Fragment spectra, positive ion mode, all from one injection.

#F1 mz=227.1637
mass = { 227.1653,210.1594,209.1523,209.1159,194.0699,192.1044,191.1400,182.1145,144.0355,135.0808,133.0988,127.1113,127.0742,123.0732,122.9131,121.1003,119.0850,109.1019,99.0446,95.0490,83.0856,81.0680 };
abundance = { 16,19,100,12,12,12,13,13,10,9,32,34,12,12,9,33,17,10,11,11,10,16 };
assignment = ["precursor","","C13H21O2+ (loss of H2O)","","","","","","","","","C8H15O+ (loss of C5H8O2)","C7H11O2+ (loss of C6H12O)","","","C9H13+ (loss of C4H10O3)","C9H11+ (loss of C4H12O3)","C8H13+ (loss of C5H10O3)","C5H7O2+ (loss of C8H16O)","C6H7O+ (loss of C7H16O2)","C6H11+ (loss of C7H12O3)",""]
Interpretation: The ion is C13H23O3+. (p = 0.98). Retention 151 s.
Chance of each structure for C13H22O3 [M+H]+: CC(O)C=CC1C2(C)COC1(C)CC(O)C2 (0.07) | 4-hydroxy-7,11-dimethyl-1-oxacyclododec-9-en-2-one, CC1C=CCC(C)CCC(O)CC(=O)OC1 (0.03) | something else (0.90)

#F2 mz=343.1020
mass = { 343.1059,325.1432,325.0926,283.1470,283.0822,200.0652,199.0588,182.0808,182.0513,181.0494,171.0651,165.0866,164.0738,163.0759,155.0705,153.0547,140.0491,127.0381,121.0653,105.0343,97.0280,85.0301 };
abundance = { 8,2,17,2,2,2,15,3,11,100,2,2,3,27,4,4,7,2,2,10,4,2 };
assignment = ["precursor","","C15H17O8+ (loss of H2O)","","","","C9H11O5+ (loss of C6H8O4)","","","C9H9O4+ (loss of C6H10O5)","","","","C10H11O2+ (loss of C5H8O7)","C8H11O3+ (loss of C7H8O6)","","","","","C7H5O+","C5H5O2+",""]
Interpretation: The ion is C15H19O9+. (p = 0.99). Retention 162 s.

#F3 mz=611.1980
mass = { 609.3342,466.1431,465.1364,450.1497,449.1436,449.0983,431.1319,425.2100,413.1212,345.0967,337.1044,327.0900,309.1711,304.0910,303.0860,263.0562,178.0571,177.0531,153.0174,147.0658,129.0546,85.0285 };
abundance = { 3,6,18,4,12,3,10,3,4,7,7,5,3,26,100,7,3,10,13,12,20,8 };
assignment = ["","","C22H25O11+ (loss of C6H10O4)","","C22H25O10+ (loss of C6H10O5)","","C22H23O9+ (loss of C6H12O6)","","C22H21O8+ (loss of C6H14O7)","C18H17O7+","","","","","C16H15O6+","C13H11O6+","","","C7H5O4+","C6H11O4+","C6H9O3+","C4H5O2+"]
Interpretation: C28H34O15, [M+H]+: Hesperidin or an isomer (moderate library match). COc1ccc(C2CC(=O)c3c(O)cc(OC4OC(COC5OC(C)C(O)C(O)C5O)C(O)C(O)C4O)cc3O2)cc1O Alternative with the same formula: 7-[(2-O-alpha-L-Rhamnopyranosyl-beta-D-glucopyranosyl)oxy]-4',5-dihydroxy-3'-methoxyflavanone (COc1cc(C2CC(=O)c3c(O)cc(OC4OC(CO)C(O)C(O)C4OC4OC(C)C(O)C(O)C4O)cc3O2)ccc1O). Compound class: Phenylpropanoids and polyketides / Flavonoids. Retention 176 s.

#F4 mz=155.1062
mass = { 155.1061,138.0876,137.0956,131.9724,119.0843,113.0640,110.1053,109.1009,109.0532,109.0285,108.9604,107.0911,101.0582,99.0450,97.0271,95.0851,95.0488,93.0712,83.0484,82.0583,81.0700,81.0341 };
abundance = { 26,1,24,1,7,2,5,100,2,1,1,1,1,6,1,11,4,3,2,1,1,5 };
assignment = ["precursor","","C9H13O+ (loss of H2O)","","","","","C8H13+ (loss of CH2O2)","","","","","","","","C7H11+ (loss of C2H4O2)","C6H7O+ (loss of C3H8O)","","","","","C5H5O+ (loss of C4H10O)"]
Interpretation: Ion C9H15O2+, likely [M+H]+ of C9H14O2; structure open. (p = 0.98). Retention 249 s.
Chance of each structure for C9H14O2 [M+H]+: 2-nonen-4-olide, CCCCCC1C=CC(=O)O1 (0.43) | 2-butan-2-yl-2,3-dihydropyran-6-one, CCC(C)C1CC=CC(=O)O1 (0.05) | 2-butyl-3-methyl-2H-furan-5-one, CCCCC1OC(=O)C=C1C (0.03) | something else (0.49)

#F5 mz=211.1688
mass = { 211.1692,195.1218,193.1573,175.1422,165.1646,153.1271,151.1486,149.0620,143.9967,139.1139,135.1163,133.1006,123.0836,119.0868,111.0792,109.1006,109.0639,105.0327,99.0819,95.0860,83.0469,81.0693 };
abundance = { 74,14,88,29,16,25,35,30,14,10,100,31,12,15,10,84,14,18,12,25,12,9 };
assignment = ["precursor","","C13H21O+ (loss of H2O)","","","C10H17O+ (loss of C3H6O)","C11H19+ (loss of C2H4O2)","","","","C10H15+ (loss of C3H8O2)","C10H13+ (loss of C3H10O2)","","","","C8H13+ (loss of C5H10O2)","C7H9O+ (loss of C6H14O)","","","C7H11+ (loss of C6H12O2)","","C6H9+ (loss of C7H14O2)"]
Interpretation: The ion is C13H23O2+. May be an in-source fragment. (p = 1.00). Retention 177 s.

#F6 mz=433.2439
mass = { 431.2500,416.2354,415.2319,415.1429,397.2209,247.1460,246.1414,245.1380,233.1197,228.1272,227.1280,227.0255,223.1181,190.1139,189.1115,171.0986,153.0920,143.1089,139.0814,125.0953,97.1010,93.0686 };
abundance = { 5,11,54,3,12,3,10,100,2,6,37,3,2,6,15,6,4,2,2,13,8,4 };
assignment = ["","","C21H35O8+ (loss of H2O)","","C21H33O7+ (loss of 2 H2O)","","","C12H21O5+ (loss of C9H16O4)","","","C12H19O4+","","","","C9H17O4+","","","","","C8H13O+","C7H13+",""]
Interpretation: Tentative composition C21H37O9+. Retention 247 s.

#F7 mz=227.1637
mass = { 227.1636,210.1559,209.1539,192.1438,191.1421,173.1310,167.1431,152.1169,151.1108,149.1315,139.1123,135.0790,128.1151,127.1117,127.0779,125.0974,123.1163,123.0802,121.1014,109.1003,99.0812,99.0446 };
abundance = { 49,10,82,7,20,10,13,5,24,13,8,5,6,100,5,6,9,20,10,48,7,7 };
assignment = ["precursor","","C13H21O2+ (loss of H2O)","","C13H19O+ (loss of 2 H2O)","","C11H19O+ (loss of C2H4O2)","","C10H15O+ (loss of C3H8O2)","C11H17+ (loss of C2H6O3)","C9H15O+ (loss of C4H8O2)","","","C8H15O+ (loss of C5H8O2)","","","C9H15+ (loss of C4H8O3)","C8H11O+ (loss of C5H12O2)","C9H13+ (loss of C4H10O3)","C8H13+ (loss of C5H10O3)","C6H11O+ (loss of C7H12O2)","C5H7O2+ (loss of C8H16O)"]
Interpretation: The ion is C13H23O3+. (p = 1.00). Retention 168 s.

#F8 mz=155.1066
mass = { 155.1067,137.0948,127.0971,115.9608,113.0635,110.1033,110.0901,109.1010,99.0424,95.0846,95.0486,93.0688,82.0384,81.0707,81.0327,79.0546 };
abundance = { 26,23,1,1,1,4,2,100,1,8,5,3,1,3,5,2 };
assignment = ["precursor","","","","","","","C8H13+ (loss of CH2O2)","","C7H11+ (loss of C2H4O2)","C6H7O+ (loss of C3H8O)","","","","C5H5O+ (loss of C4H10O)",""]
Interpretation: Ion C9H15O2+, likely [M+H]+ of C9H14O2; structure open. (p = 0.98). Retention 247 s.
Chance of each structure for C9H14O2 [M+H]+: 2-nonen-4-olide, CCCCCC1C=CC(=O)O1 (0.43) | 2-butan-2-yl-2,3-dihydropyran-6-one, CCC(C)C1CC=CC(=O)O1 (0.05) | 2-butyl-3-methyl-2H-furan-5-one, CCCCC1OC(=O)C=C1C (0.03) | something else (0.49)

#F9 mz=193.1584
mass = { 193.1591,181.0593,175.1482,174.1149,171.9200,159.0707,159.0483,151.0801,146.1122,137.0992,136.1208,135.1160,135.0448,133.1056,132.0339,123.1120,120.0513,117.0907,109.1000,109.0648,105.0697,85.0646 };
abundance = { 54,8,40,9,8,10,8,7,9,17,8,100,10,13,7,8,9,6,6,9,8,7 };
assignment = ["precursor","","C13H19+ (loss of H2O)","","","","","","","","","C10H15+ (loss of C3H6O)","","","","","","","","C7H9O+ (loss of C6H12)","C8H9+ (loss of C5H12O)","C5H9O+ (loss of C8H12)"]
Interpretation: The ion is C13H21O+. (p = 1.00). Retention 222 s.
Chance of each structure for C13H20O [M+H]+: Ionone, CC(=O)C=CC1C(C)=CCCC1(C)C (0.25) | beta-ionone, CC(=O)C=CC1=C(C)CCCC1(C)C (0.13) | gamma-ionone, C=C1CCCC(C)(C)C1C=CC(C)=O (0.05) | something else (0.57)

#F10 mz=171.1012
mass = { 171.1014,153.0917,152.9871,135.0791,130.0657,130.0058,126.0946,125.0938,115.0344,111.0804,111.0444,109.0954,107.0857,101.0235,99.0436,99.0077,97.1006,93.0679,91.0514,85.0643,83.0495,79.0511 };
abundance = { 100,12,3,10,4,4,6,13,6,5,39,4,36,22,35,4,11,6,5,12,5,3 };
assignment = ["precursor","C9H13O2+ (loss of H2O)","","","","","","","","C7H11O+ (loss of C2H4O2)","C6H7O2+ (loss of C3H8O)","","C8H11+ (loss of CH2O2 + H2O)","C4H5O3+ (loss of C5H10)","C5H7O2+ (loss of C4H8O)","C4H3O3+ (loss of C5H12)","C7H13+ (loss of C2H2O3)","","","C5H9O+ (loss of C4H6O2)","C5H7O+ (loss of C4H8O2)",""]
Interpretation: The ion is C9H15O3+. (p = 1.00). Retention 233 s.

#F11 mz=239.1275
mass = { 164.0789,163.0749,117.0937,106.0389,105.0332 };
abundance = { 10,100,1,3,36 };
assignment = ["","C10H11O2+ (loss of C3H8O2)","","","C7H5O+ (loss of C6H14O3)"]
Interpretation: Ion C13H19O4+, likely [M+H]+ of C13H18O4; structure open. Class: Benzene and substituted derivatives. (p = 1.00). Retention 231 s.
Chance of each structure for C13H18O4 [M+H]+: 1-(2-hydroxypropoxy)propan-2-yl benzoate, CC(O)COCC(C)OC(=O)c1ccccc1 (0.30) | 3-(3-hydroxypropoxy)propyl benzoate, O=C(OCCCOCCCO)c1ccccc1 (0.12) | 2-(2-hydroxypropoxy)propyl benzoate, CC(O)COC(C)COC(=O)c1ccccc1 (0.06) | 1-(1-hydroxypropan-2-yloxy)propan-2-yl benzoate, CC(CO)OCC(C)OC(=O)c1ccccc1 (0.06) | 2-(1-hydroxypropan-2-yloxy)propyl benzoate, CC(CO)OC(C)COC(=O)c1ccccc1 (0.03) | something else (0.43)

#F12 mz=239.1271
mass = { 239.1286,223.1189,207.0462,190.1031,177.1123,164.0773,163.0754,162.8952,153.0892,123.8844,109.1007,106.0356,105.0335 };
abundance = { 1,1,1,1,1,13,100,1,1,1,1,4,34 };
assignment = ["precursor","","","","","","C10H11O2+ (loss of C3H8O2)","","","","","","C7H5O+ (loss of C6H14O3)"]
Interpretation: Ion C13H19O4+, likely [M+H]+ of C13H18O4; structure open. Class: Benzene and substituted derivatives. (p = 1.00). Retention 233 s.
Chance of each structure for C13H18O4 [M+H]+: 1-(2-hydroxypropoxy)propan-2-yl benzoate, CC(O)COCC(C)OC(=O)c1ccccc1 (0.30) | 3-(3-hydroxypropoxy)propyl benzoate, O=C(OCCCOCCCO)c1ccccc1 (0.12) | 2-(2-hydroxypropoxy)propyl benzoate, CC(O)COC(C)COC(=O)c1ccccc1 (0.06) | 1-(1-hydroxypropan-2-yloxy)propan-2-yl benzoate, CC(CO)OCC(C)OC(=O)c1ccccc1 (0.06) | 2-(1-hydroxypropan-2-yloxy)propyl benzoate, CC(CO)OC(C)COC(=O)c1ccccc1 (0.03) | something else (0.43)

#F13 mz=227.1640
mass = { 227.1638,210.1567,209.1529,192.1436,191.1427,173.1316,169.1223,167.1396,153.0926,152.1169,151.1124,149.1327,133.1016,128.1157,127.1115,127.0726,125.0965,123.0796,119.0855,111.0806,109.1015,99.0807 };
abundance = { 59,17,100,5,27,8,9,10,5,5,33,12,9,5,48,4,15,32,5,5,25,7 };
assignment = ["precursor","","C13H21O2+ (loss of H2O)","","C13H19O+ (loss of 2 H2O)","C13H17+ (loss of 3 H2O)","C10H17O2+ (loss of C3H6O)","","","","C10H15O+ (loss of C3H8O2)","C11H17+ (loss of C2H6O3)","C10H13+ (loss of C3H10O3)","","C8H15O+ (loss of C5H8O2)","","C8H13O+ (loss of C5H10O2)","C8H11O+ (loss of C5H12O2)","C9H11+ (loss of C4H12O3)","C7H11O+ (loss of C6H12O2)","C8H13+ (loss of C5H10O3)","C6H11O+ (loss of C7H12O2)"]
Interpretation: The ion is C13H23O3+. (p = 1.00). Retention 169 s.

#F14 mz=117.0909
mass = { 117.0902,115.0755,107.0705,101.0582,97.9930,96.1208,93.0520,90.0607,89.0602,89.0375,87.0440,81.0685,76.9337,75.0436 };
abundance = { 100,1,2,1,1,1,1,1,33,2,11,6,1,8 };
assignment = ["precursor","","","","","","","","C4H9O2+ (loss of C2H4)","","C4H7O2+ (loss of C2H6)","","","C3H7O2+ (loss of C3H6)"]
Interpretation: Ion C6H13O2+, likely [M+H]+ of C6H12O2; structure open. Class: Fatty Acyls. (p = 0.97). Retention 196 s.
Chance of each structure for C6H12O2 [M+H]+: hexanoate, CCCCCC(=O)O (0.37) | 4-Methylvaleric acid, CC(C)CCC(=O)O (0.07) | 2-Methylvaleric Acid, CCCC(C)C(=O)O (0.04) | 2,2-dimethylbutyric acid, CCC(C)(C)C(=O)O (0.03) | 2-ethylbutyric acid, CCC(CC)C(=O)O (0.03) | something else (0.46)

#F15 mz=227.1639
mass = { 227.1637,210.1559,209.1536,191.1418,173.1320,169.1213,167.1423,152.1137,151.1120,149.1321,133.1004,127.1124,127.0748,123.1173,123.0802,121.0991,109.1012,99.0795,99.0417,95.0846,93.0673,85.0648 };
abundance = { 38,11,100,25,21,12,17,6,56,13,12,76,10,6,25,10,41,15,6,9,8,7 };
assignment = ["precursor","","C13H21O2+ (loss of H2O)","C13H19O+ (loss of 2 H2O)","C13H17+ (loss of 3 H2O)","C10H17O2+ (loss of C3H6O)","C11H19O+ (loss of C2H4O2)","","C10H15O+ (loss of C3H8O2)","C11H17+ (loss of C2H6O3)","C10H13+ (loss of C3H10O3)","C8H15O+ (loss of C5H8O2)","C7H11O2+ (loss of C6H12O)","C9H15+ (loss of C4H8O3)","C8H11O+ (loss of C5H12O2)","","C8H13+ (loss of C5H10O3)","C6H11O+ (loss of C7H12O2)","","C7H11+ (loss of C6H12O3)","","C5H9O+ (loss of C8H14O2)"]
Interpretation: The ion is C13H23O3+. (p = 1.00). Retention 165 s.

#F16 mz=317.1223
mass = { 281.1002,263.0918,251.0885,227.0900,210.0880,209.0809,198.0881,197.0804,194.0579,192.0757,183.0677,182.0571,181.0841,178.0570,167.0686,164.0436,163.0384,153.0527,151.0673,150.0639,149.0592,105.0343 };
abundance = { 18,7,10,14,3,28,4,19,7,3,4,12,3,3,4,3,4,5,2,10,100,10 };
assignment = ["C14H17O6+ (loss of 2 H2O)","C14H15O5+ (loss of 3 H2O)","","C11H15O5+ (loss of C3H6O3)","","C11H13O4+ (loss of C3H8O4)","","C10H13O4+ (loss of C4H8O4)","","","","C9H10O4+•","","","","","","","","","C9H9O2+ (loss of C5H12O6)","C7H5O+"]
Interpretation: The ion is C14H21O8+. (p = 0.98). Retention 122 s.

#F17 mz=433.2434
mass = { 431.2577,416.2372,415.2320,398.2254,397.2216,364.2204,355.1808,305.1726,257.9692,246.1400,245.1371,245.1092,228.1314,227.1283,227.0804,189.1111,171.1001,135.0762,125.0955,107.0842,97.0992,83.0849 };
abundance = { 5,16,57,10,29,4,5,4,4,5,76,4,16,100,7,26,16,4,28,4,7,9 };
assignment = ["","","C21H35O8+ (loss of H2O)","","C21H33O7+ (loss of 2 H2O)","","","","","","C12H21O5+ (loss of C9H16O4)","","","C12H19O4+","","C9H17O4+","","","C8H13O+","","","C6H11+"]
Interpretation: Tentative composition C21H37O9+. Retention 251 s.

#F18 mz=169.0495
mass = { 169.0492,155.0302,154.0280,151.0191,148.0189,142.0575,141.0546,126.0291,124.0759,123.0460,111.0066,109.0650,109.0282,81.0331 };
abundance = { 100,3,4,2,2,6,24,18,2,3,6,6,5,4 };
assignment = ["precursor","","","","","","C7H9O3+ (loss of CO)","","","","C5H3O3+ (loss of C3H6O)","","C6H5O2+ (loss of C2H4O2)","C5H5O+ (loss of C3H4O3)"]
Interpretation: Ion C8H9O4+, likely [M+H]+ of C8H8O4; structure open. (p = 0.96). Retention 96 s.
Chance of each structure for C8H8O4 [M+H]+: 2-hydroxy-5-methoxy-3-methylcyclohexa-2,5-diene-1,4-dione, COC1=CC(=O)C(O)=C(C)C1=O (0.04) | 2,6-Dimethoxyquinone, COC1=CC(=O)C=C(OC)C1=O (0.04) | 5-Hydroxyvanillin, COc1cc(C=O)cc(O)c1O (0.03) | (3-hydroxy-4-methoxyphenyl) formate, COc1ccc(OC=O)cc1O (0.03) | something else (0.86)

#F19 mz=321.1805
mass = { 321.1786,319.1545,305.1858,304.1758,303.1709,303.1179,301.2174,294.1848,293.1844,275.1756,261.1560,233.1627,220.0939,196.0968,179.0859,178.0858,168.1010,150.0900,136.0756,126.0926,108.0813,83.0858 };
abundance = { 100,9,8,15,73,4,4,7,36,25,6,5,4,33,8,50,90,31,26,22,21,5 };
assignment = ["precursor","","","","C17H23N2O3+ (loss of H2O)","","","","C16H25N2O3+ (loss of CO)","C16H23N2O2+ (loss of CH2O2)","","","","C10H14NO3+ (loss of C7H11NO)","C14H11+ (loss of C3H14N2O4)","C10H12NO2+ (loss of C7H13NO2)","C9H14NO2+ (loss of C8H11NO2)","","C8H10NO+ (loss of C9H15NO3)","","C7H10N+","C6H11+"]
Interpretation: Ion C17H25N2O4+, likely [M+H]+ of C17H24N2O4; structure open. (p = 0.88). Retention 199 s.

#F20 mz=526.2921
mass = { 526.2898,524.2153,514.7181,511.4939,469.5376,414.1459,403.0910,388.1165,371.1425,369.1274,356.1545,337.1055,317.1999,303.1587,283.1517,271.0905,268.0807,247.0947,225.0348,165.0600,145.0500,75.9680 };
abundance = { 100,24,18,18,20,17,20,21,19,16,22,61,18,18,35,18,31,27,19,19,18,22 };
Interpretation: No confident match or formula. Retention 158 s.

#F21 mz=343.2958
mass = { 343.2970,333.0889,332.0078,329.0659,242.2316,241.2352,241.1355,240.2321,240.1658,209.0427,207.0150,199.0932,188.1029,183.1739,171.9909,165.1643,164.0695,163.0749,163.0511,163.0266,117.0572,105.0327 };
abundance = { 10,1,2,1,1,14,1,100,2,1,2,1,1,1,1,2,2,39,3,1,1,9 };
assignment = ["precursor","","","","","","","C15H30NO+ (loss of C4H9NO2)","","","","","","","","","","C10H11O2+ (loss of C9H28N2O)","","","","C7H5O+"]
Interpretation: The ion is C19H39N2O3+. Class: Carboxylic acids and derivatives. (p = 1.00). Retention 268 s.

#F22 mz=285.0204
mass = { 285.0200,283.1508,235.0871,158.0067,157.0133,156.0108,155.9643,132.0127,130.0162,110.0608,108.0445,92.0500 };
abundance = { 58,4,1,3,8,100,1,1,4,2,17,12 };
assignment = ["precursor","","","","","C6H6NO2S+ (loss of C4H4ClN3)","","","C4H5ClN3+ (loss of C6H5NO2S)","C6H8NO+ (loss of C4H2ClN3OS)","C6H6NO+ (loss of C4H4ClN3OS)","C6H6N+ (loss of C4H4ClN3O2S)"]
Interpretation: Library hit: Sulfachloropyridazine; C10H9ClN4O2S; [M+H]+; Nc1ccc(S(=O)(=O)Nc2ccc(Cl)nn2)cc1. Alternative with the same formula: Sulfaclozine (Nc1ccc(S(=O)(=O)Nc2cncc(Cl)n2)cc1). Class: Benzenoids / Benzene and substituted derivatives. Retention 152 s.

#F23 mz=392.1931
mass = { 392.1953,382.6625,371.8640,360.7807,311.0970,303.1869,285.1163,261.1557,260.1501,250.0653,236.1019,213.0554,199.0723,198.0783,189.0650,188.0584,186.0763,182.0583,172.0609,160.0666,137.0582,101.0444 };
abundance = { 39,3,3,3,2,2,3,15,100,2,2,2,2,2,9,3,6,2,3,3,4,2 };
assignment = ["precursor","","","","","","","","C13H18N5O+ (loss of C5H8O4)","","","","","","C10H9N2O2+","","","","","","",""]
Interpretation: Ion C18H26N5O5+, likely [M+H]+ of C18H25N5O5; structure open. Class: Purine nucleosides. (p = 0.93). Retention 164 s.
Chance of each structure for C18H25N5O5 [M+H]+: CCCCCC(O)c1cnc2c3ncn(C4OC(CO)C(O)C4O)c3ncn12 (in silico) (0.19) | CCCCCC(O)C#Cc1nc(N)c2ncn(C3OC(CO)C(O)C3O)c2n1 (0.12) | something else (0.69)

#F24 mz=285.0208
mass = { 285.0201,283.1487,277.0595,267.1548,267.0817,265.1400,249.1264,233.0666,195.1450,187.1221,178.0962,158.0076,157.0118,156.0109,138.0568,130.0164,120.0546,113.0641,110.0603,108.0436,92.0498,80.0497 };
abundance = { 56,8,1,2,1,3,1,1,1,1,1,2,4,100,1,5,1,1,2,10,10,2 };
assignment = ["precursor","","","","","","","","","","","","","C6H6NO2S+ (loss of C4H4ClN3)","","C4H5ClN3+ (loss of C6H5NO2S)","","","C6H8NO+ (loss of C4H2ClN3OS)","C6H6NO+ (loss of C4H4ClN3OS)","C6H6N+ (loss of C4H4ClN3O2S)",""]
Interpretation: Sulfachloropyridazine, C10H9ClN4O2S, [M+H]+, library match (level 2). SMILES Nc1ccc(S(=O)(=O)Nc2ccc(Cl)nn2)cc1 Alternative with the same formula: Sulfaclozine (Nc1ccc(S(=O)(=O)Nc2cncc(Cl)n2)cc1). (Benzenoids / Benzene and substituted derivatives). Retention 153 s.

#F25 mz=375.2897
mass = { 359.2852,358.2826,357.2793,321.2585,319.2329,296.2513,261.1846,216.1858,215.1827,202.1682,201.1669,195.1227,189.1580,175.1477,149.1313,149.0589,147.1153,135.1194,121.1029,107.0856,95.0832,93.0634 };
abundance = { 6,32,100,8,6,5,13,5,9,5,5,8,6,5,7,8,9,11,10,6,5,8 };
assignment = ["","","C24H37O2+ (loss of H2O)","C24H33+ (loss of 3 H2O)","","","C17H25O2+ (loss of C7H14O)","","","","","","","C13H19+","C11H17+","C9H9O2+","","","","C8H11+","",""]
Interpretation: The ion is C24H39O3+. Class: Steroids and steroid derivatives. (p = 1.00). Retention 289 s.

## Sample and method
Sample origin: Homo sapiens
Acquired on: maXis
Study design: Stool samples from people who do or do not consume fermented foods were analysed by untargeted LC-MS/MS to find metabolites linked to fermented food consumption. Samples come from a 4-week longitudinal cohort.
Material: feces
Dataset: Danone fermentation study
